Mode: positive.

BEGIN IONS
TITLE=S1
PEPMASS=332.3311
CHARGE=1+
91.0542 85 C7H7+
240.2684 30 C16H34N+
332.3311 100 C23H42N+ (precursor)
END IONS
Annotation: The ion is C23H42N+. Retention 10.7 min.

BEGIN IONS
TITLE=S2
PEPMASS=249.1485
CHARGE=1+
79.0544 14 C6H7+
81.0701 23 C6H9+
95.0857 4 C7H11+
107.0855 15 C8H11+
109.0648 13 C7H9O+
111.0441 11 C6H7O2+
119.0855 5 C9H11+
135.0803 6 C9H11O+
137.0596 100 C8H9O2+
185.1324 6 C14H17+
203.1432 6 C14H19O+
213.1273 6 C15H17O+
249.1477 9 C15H21O3+ (precursor)
END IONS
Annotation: The ion is C15H21O3+. Retention 10.8 min.

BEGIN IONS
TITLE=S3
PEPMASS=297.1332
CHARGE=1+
81.0336 5 C5H5O+
105.0698 6 C8H9+
133.0647 100 C9H9O+
232.9279 4
END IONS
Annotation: Ion C15H21O6+, likely [M+H]+ of C15H20O6; structure open. Retention 10.8 min.

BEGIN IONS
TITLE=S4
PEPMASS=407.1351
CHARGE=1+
103.1126 5
113.0001 5
116.0494 10 C8H6N+
127.9230 6
130.0701 5
143.0605 43 C9H7N2+
164.0712 6 C9H10NO2+
169.0262 8
189.0656 36 C10H9N2O2+
217.0605 51 C11H9N2O3+
304.1077 100 C18H14N3O2+
332.1040 10
362.1616 11
376.2599 54
398.9268 5
END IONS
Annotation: Ion C21H19N4O5+, likely [M+H]+ of C21H18N4O5; structure open. Retention 11.1 min.

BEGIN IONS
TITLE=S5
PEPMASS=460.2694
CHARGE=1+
107.0855 10 C8H11+
119.0855 100 C9H11+
135.0804 22 C9H11O+
415.2114 4 C24H31O6+
END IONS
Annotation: The ion is best explained as C26H38NO6+. Retention 11.2 min.

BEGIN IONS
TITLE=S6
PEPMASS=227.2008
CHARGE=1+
71.0857 5 C5H11+
73.0650 4 C4H9O+
79.0546 4 C6H7+
81.0700 27 C6H9+
83.0857 26 C6H11+
85.0648 20 C5H9O+
90.9767 64
93.0697 14 C7H9+
95.0855 100 C7H11+
97.1011 10 C7H13+
99.0805 12 C6H11O+
100.1122 4
107.0855 37 C8H11+
109.1012 94 C8H13+
111.1169 5 C8H15+
121.1012 54 C9H13+
123.0803 5 C8H11O+
123.1168 36 C9H15+
125.0960 6 C8H13O+
127.1120 4 C8H15O+
135.1167 45
139.1117 9 C9H15O+
149.1324 42 C11H17+
151.1481 68 C11H19+
153.1272 5 C10H17O+
158.9634 4
191.1794 58 C14H23+
227.2003 7 C14H27O2+ (precursor)
END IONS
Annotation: Ion C14H27O2+, likely [M+H]+ of C14H26O2; structure open. Retention 11.3 min.

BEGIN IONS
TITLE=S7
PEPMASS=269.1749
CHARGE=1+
73.0649 6 C4H9O+
81.0699 6 C6H9+
83.0857 4 C6H11+
95.0856 13 C7H11+
107.0855 9 C8H11+
109.1011 29 C8H13+
111.0805 8 C7H11O+
119.0854 6 C9H11+
121.1011 5 C9H13+
123.1169 6 C9H15+
125.0957 5 C8H13O+
135.0803 17 C9H11O+
135.1165 4 C10H15+
137.0965 14 C9H13O+
139.0753 22 C8H11O2+
149.1322 21 C11H17+
151.1479 13 C11H19+
167.1433 12 C11H19O+
175.1481 7 C13H19+
191.1431 8 C13H19O+
193.1581 10 C13H21O+
195.1378 100 C12H19O2+
237.1477 6 C14H21O3+
269.1746 23 C15H25O4+ (precursor)
END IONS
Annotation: Ion C15H25O4+, likely [M+H]+ of C15H24O4; structure open. Retention 11.4 min.

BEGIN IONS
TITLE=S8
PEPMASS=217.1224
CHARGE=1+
80.9479 16
95.0491 37 C6H7O+
107.0491 24 C7H7O+
133.0646 9 C9H9O+
135.0804 22 C9H11O+
143.0853 7 C11H11+
145.0643 6 C10H9O+
147.0805 14 C10H11O+
161.0960 52 C11H13O+
170.9629 11
171.0804 8 C12H11O+
175.0762 8 C11H11O2+
188.9734 8
189.0906 20 C12H13O2+
189.1274 22 C13H17O+
217.1224 100 C14H17O2+ (precursor)
END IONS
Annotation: The ion is C14H17O2+. Retention 11.4 min.

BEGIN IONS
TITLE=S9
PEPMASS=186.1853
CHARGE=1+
71.0858 11 C5H11+
74.0967 4 C4H12N+
114.0550 4
116.1070 66 C6H14NO+
186.1852 100 C11H24NO+ (precursor)
END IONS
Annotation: Ion C11H24NO+, likely [M+H]+ of C11H23NO; structure open. Retention 11.6 min.
Possible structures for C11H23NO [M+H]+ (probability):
- CCC(C)CNC(=O)C(C)C(C)C (in silico) 0.12
- N-[(2S)-2-methylbutyl]hexanamide, CCCCCC(=O)NCC(C)CC 0.08
- 3-methyl-N-(2-methylbutyl)pentanamide, CCC(C)CNC(=O)CC(C)CC 0.08
- N-pentylhexanamide, CCCCCNC(=O)CCCCC 0.07
- none of these 0.65

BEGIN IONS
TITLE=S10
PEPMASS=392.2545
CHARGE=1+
102.0913 6 C5H12NO+
207.1128 34 C11H15N2O2+
224.1394 25 C11H18N3O2+
290.1860 5 C16H24N3O2+
308.1967 100 C16H26N3O3+
374.2438 82 C21H32N3O3+
392.2545 46 C21H34N3O4+ (precursor)
END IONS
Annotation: The ion is C21H34N3O4+. Class: Benzene and substituted derivatives. Retention 11.6 min.

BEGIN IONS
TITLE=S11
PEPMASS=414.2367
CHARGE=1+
102.9945 4
119.0857 21 C9H11+
119.0930 3
276.1682 4 C13H23N3NaO2+
328.8695 4
396.2259 14 C21H31N3NaO3+
400.0722 5
414.2341 100 C21H33N3NaO4+ (precursor)
END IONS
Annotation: Ion C21H33N3NaO4+, likely [M+Na]+ of C21H33N3O4; structure open. This ion alone may not settle the call. Retention 11.7 min.

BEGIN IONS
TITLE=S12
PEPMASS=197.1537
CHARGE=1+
83.0492 10 C5H7O+
95.0855 9 C7H11+
127.0753 4 C7H11O2+
141.0909 100 C8H13O2+
197.1535 74 C12H21O2+ (precursor)
END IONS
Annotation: The ion is C12H21O2+. Retention 11.7 min.

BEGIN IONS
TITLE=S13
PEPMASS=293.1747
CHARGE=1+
87.0076 14 C3H3O3+
95.0490 8 C6H7O+
163.1117 15 C11H15O+
183.1208 8
185.7892 8
191.1057 14 C12H15O2+
203.1426 29 C14H19O+
209.1170 9 C12H17O3+
219.1745 100 C15H23O+
237.1120 31 C13H17O4+
265.1804 12 C16H25O3+
293.1746 76 C17H25O4+ (precursor)
END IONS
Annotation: Ion C17H25O4+, likely [M+H]+ of C17H24O4; structure open. Retention 11.8 min.
Possible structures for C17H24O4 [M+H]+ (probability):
- 3-(3,5-ditert-butyl-4-hydroxyphenyl)-2-oxopropanoic acid, CC(C)(C)c1cc(CC(=O)C(=O)O)cc(C(C)(C)C)c1O 0.48
- none of these 0.52

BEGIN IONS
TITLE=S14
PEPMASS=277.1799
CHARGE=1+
79.0543 6 C6H7+
89.0596 6
93.0697 7 C7H9+
95.0856 4 C7H11+
119.0492 7 C8H7O+
121.1010 7 C9H13+
147.0440 100 C9H7O2+
165.0545 93 C9H9O3+
203.1068 21 C13H15O2+
221.1174 48 C13H17O3+
277.1785 6 C17H25O3+ (precursor)
END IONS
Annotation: The ion is C17H25O3+. Retention 11.8 min.

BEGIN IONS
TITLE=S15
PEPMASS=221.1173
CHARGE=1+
90.9766 6
119.0489 8 C8H7O+
147.0439 100 C9H7O2+
165.0547 33 C9H9O3+
203.1066 11 C13H15O2+
END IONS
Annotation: The ion is C13H17O3+. Retention 11.8 min.

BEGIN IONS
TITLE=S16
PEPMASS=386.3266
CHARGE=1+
81.0700 13 C6H9+
83.0856 14 C6H11+
95.0855 18 C7H11+
97.1011 14 C7H13+
107.0856 5 C8H11+
109.1012 10 C8H13+
111.1168 5 C8H15+
121.1011 5 C9H13+
123.1168 5 C9H15+
264.2682 5 C18H34N+
273.2574 4 C20H33+
290.2844 6 C20H36N+
291.2680 8 C20H35O+
308.2946 39 C20H38NO+
326.3054 26 C20H40NO2+
350.3052 6 C22H40NO2+
368.3159 100 C22H42NO3+
END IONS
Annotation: The ion is C22H44NO4+. Retention 12.0 min.

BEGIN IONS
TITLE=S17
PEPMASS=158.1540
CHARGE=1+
76.9331 4
84.0444 2
90.9767 6
94.9434 4
102.0913 49 C5H12NO+
112.0757 4
112.1117 2 C7H14N+
116.1068 2 C6H14NO+
117.9594 9
135.9703 4
158.1539 100 C9H20NO+ (precursor)
END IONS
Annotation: Ion C9H20NO+, likely [M+H]+ of C9H19NO; structure open. Retention 12.0 min.

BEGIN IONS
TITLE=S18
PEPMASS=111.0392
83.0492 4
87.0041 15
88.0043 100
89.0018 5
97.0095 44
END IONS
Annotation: No confident match or formula. Retention 12.2 min.

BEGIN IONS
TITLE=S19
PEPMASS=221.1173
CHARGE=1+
71.0496 6 C4H7O+
78.9729 5
90.9766 11
95.0849 6 C7H11+
105.0699 8 C8H9+
106.8826 6
125.9433 6
132.9314 6
133.1009 7 C10H13+
137.0598 26 C8H9O2+
146.0887 6
147.0441 9 C9H7O2+
161.0962 68 C11H13O+
165.0547 80 C9H9O3+
175.1106 7
179.1064 73 C11H15O2+
203.1053 14
221.1171 100 C13H17O3+ (precursor)
END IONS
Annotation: The ion is C13H17O3+. Retention 12.2 min.

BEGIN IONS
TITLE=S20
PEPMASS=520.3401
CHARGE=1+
86.0965 33 C5H12N+
104.1070 100 C5H14NO+
125.0001 13 C2H6O4P+
161.1551 6
184.0733 82 C5H15NO4P+
269.9457 6
351.7292 7
464.9225 6
520.3362 21 C26H51NO7P+ (precursor)
END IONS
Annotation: lysophosphatidylcholine; LPC 18:2; C26H50NO7P; [M+H]+. Retention 12.3 min.

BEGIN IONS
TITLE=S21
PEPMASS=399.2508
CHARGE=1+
83.0856 22 C6H11+
98.9841 18 H4O4P+
101.0962 32 C6H13O+
124.9998 7 C2H6O4P+
143.0104 15 C2H8O5P+
199.0729 100 C6H16O5P+
299.1621 35 C12H28O6P+
END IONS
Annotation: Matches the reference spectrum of Tri(butoxyethyl)phosphate. Formula C18H39O7P, ion [M+H]+, structure CCCCOCCOP(=O)(OCCOCCCC)OCCOCCCC. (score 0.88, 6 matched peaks). Retention 12.3 min.

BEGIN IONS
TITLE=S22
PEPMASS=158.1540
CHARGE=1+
76.9331 3
90.9768 8
94.9436 2
102.0913 50 C5H12NO+
112.0757 4
112.1121 4 C7H14N+
117.9595 8
135.9702 5
135.9816 2
158.1540 100 C9H20NO+ (precursor)
END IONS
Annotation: Ion C9H20NO+, likely [M+H]+ of C9H19NO; structure open. Retention 12.4 min.

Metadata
The study covers: Penicillium, Ampelomyces
Acquired on: Q Exactive
This injection: time: 1 week; method: Q Exactive, Scherzo column; material: fungal mycelium culture extract
Project: Fungal symbiont annotation validation
